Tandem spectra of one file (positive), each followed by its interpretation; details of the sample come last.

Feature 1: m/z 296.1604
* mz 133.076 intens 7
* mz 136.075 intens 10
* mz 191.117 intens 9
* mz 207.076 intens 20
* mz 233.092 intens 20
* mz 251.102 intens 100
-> Composition C14H22N3O4+; not identified further. (p = 0.96). Retention time: 3.3 min.
Peak assignments: 251.102 C12H15N2O4+; 233.092 C12H13N2O3+; 207.076 C10H11N2O3+; 136.075 C8H10NO+; 133.076 C8H9N2+

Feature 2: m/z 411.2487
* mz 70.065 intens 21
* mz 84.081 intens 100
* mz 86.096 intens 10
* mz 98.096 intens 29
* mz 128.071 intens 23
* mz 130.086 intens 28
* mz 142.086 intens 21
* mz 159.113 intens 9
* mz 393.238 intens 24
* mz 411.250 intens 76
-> Ion formula probably C21H35N2O6+. (p = 0.67). Retention time: 3.6 min.
Peak assignments: 411.250 C21H35N2O6+ precursor; 393.238 C21H33N2O5+; 159.113 C7H15N2O2+; 142.086 C7H12NO2+; 130.086 C6H12NO2+; 128.071 C6H10NO2+; 98.096 C6H12N+; 86.096 C5H12N+; 84.081 C5H10N+; 70.065 C4H8N+

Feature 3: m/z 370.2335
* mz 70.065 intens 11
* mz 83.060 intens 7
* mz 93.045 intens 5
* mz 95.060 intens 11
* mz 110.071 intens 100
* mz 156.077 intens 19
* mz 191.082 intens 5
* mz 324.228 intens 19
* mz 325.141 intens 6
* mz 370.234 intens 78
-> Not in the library, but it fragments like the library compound (CCCCCCCCCCCC(=O)NC(Cc1c[nH]cn1)C(=O)O) offset by +31.9898 = +O2. 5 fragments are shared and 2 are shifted. Ion C18H32N3O5+, neutral C18H31N3O5. Probably two more oxygens; the site is not known. The formula is firmer than the structure. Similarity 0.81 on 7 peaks. Retention time: 3.7 min.
Peak assignments: 370.234 C18H32N3O5+ precursor; 324.228 C17H30N3O3+; 156.077 C6H10N3O2+; 110.071 C5H8N3+; 95.060 C5H7N2+; 93.045 C5H5N2+; 83.060 C4H7N2+

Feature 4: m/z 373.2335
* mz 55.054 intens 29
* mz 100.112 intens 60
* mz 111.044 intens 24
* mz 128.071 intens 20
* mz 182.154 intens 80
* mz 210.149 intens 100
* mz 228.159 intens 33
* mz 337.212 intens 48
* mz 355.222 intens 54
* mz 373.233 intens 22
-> Composition C18H33N2O6+; not identified further. (p = 0.98). Retention time: 4.1 min.
Peak assignments: 373.233 C18H33N2O6+ precursor; 355.222 C18H31N2O5+; 337.212 C18H29N2O4+; 228.159 C12H22NO3+; 210.149 C12H20NO2+; 182.154 C11H20NO+; 128.071 C6H10NO2+; 111.044 C6H7O2+; 100.112 C6H14N+; 55.054 C4H7+

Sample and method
Organism or sample type: Mus musculus
Instrument: Q Exactive
Sample: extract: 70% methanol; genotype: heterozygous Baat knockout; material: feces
Study: BAAT knockout mouse metabolome
